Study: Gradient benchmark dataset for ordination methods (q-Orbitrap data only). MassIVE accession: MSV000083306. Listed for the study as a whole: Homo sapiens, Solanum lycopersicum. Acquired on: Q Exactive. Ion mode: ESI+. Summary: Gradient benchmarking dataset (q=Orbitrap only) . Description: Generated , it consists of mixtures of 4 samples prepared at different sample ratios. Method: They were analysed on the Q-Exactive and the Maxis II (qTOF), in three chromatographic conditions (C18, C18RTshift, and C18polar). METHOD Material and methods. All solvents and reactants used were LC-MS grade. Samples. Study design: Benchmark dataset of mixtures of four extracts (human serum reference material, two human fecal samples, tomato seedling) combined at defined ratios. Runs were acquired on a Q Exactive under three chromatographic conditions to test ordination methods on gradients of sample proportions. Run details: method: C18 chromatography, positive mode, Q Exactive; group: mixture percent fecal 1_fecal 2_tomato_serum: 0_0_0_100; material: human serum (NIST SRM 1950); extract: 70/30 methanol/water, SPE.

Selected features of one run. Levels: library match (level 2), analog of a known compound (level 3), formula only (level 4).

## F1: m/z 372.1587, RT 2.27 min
176.082:100[C9H10N3O+ (loss of C10H13ClN2)] 372.159:73[C19H23ClN5O+ (precursor)] 148.051:50[C7H6N3O+] 148.087:13[C8H10N3+] 96.044:7[C5H6NO+] 318.070:3 99.944:3
Interpretation: Trazodone, O=c1n(CCCN2CCN(c3cccc(Cl)c3)CC2)nc2ccccn12; C19H22ClN5O, [M+H]+. No standard was run. Confidence 0.99.
Possible structures for C19H22ClN5O [M+H]+ (probability): Trazodone, O=c1n(CCCN2CCN(c3cccc(Cl)c3)CC2)nc2ccccn12 (0.99); something else (0.01)

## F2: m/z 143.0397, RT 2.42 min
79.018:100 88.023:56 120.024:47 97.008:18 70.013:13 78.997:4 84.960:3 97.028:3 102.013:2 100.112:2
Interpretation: No annotation.

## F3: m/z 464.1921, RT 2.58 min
288.159:100[C17H22NO3+ (loss of C6H8O6)] 203.070:75[C12H11O3+] 137.060:18[C8H9O2+] 143.049:5[C10H7O+] 171.044:5[C11H7O2+] 175.076:5[C11H11O2+] 112.076:4 115.054:4 84.081:3 160.052:3 86.096:2
Interpretation: Ion formula C23H30NO9+; adduct and structure open. Confidence 1.00.

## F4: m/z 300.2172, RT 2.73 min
85.029:100[C4H5O2+] 300.217:42[C16H30NO4+ (precursor)] 99.044:24[C5H7O2+] 241.144:19[C13H21O4+ (loss of C3H9N)] 139.112:5[C9H15O+ (loss of C7H15NO3)] 73.029:4 157.122:2 235.915:2
Interpretation: Ion formula C16H30NO4+; adduct and structure open. Likely class: Fatty Acyls. Confidence 1.00.

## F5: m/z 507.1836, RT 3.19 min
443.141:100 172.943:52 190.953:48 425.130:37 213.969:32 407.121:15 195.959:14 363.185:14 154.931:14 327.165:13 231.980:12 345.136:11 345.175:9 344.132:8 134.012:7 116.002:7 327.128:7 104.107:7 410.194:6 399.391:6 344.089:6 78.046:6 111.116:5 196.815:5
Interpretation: No annotation.

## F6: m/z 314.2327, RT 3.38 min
85.029:100[C4H5O2+] 314.233:39[C17H32NO4+ (precursor)] 255.159:13[C14H23O4+ (loss of C3H9N)] 153.128:5[C10H17O+ (loss of C7H15NO3)] 135.117:3 157.050:2 144.102:2
Interpretation: Lipid: CAR 10:1 (C17H31NO4, [M+H]+). The chain is known only by its carbons and double bonds.

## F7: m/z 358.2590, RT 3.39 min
85.029:100[C4H5O2+] 358.259:65[C19H36NO5+ (precursor)] 81.070:14[C6H9+] 95.085:13[C7H11+] 137.132:9[C10H17+] 145.050:5[C6H9O4+] 189.129:5 95.018:5 142.081:4
Interpretation: Ion formula C19H36NO5+; adduct and structure open. Likely class: Fatty Acyls. Confidence 0.99.

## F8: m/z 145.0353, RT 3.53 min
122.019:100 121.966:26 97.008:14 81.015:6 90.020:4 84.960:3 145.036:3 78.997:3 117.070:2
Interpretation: Unknown.

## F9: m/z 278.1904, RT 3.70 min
278.190:100[C20H24N+ (precursor)] 233.133:39[C18H17+ (loss of C2H7N)] 91.054:36[C7H7+ benzyl/tropylium] 105.070:31[C8H9+ (loss of C12H15N)] 117.070:30[C9H9+ (loss of C11H15N)] 191.086:18[C15H11+ (loss of C5H13N)] 84.081:11[C5H10N+ (loss of C15H14)] 218.109:10[C17H14+•] 205.101:10[C16H13+ (loss of C4H11N)] 155.086:9[C12H11+ (loss of C8H13N)] 204.093:4[C16H12+•] 179.086:4[C14H11+ (loss of C6H13N)] 178.078:4[C14H10+•] 129.070:4[C10H9+ (loss of C10H15N)] 203.085:3 193.101:3[C15H13+ (loss of C5H11N)] 192.093:2 141.070:2[C11H9+ (loss of C9H15N)] 115.054:1[C9H7+ (loss of C11H17N)] 190.077:1 231.115:1 207.117:1[C16H15+ (loss of C4H9N)] 103.054:1[C8H7+ (loss of C12H17N)]
Interpretation: Amitriptyline, C20H23N, [M+H]+, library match (level 2). SMILES CN(C)CCC=C1c2ccccc2CCc2ccccc21

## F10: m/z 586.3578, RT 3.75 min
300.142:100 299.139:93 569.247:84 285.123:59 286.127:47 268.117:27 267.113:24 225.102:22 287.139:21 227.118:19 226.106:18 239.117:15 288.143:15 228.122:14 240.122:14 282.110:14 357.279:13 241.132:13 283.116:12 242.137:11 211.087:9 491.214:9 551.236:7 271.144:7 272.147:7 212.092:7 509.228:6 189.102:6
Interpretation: No confident match or formula.

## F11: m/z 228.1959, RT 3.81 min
95.086:100[C7H11+ (loss of C6H15NO2)] 81.070:62[C6H9+ (loss of C7H17NO2)] 109.101:60[C8H13+ (loss of C5H13NO2)] 175.148:52[C13H19+ (loss of 2 H2O + NH3)] 163.940:32 83.086:32[C6H11+ (loss of C7H15NO2)] 193.159:24[C13H21O+ (loss of H2O + NH3)] 181.951:20 133.101:16[C10H13+ (loss of C3H13NO2)] 97.101:16[C7H13+ (loss of C6H13NO2)] 186.956:13 119.086:12[C9H11+ (loss of C4H15NO2)] 228.197:11[C13H26NO2+ (precursor)] 79.055:10[C6H7+ (loss of C7H19NO2)] 146.961:10 97.065:10[C6H9O+ (loss of C7H17NO)] 93.070:10[C7H9+ (loss of C6H17NO2)] 107.086:8[C8H11+ (loss of C5H15NO2)] 211.170:8[C13H23O2+ (loss of NH3)] 147.117:7[C11H15+ (loss of C2H11NO2)] 137.097:7 123.945:7 85.065:6[C5H9O+ (loss of C8H17NO)] 210.185:6[C13H24NO+ (loss of H2O)] 90.948:6 91.054:6[C7H7+ (loss of C6H19NO2)] 151.148:6[C11H19+ (loss of C2H7NO2)] 121.102:5[C9H13+ (loss of C4H13NO2)]
Interpretation: Ion formula C13H26NO2+; adduct and structure open. Confidence 1.00.

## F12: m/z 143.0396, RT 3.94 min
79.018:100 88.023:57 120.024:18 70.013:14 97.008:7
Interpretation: No annotation.
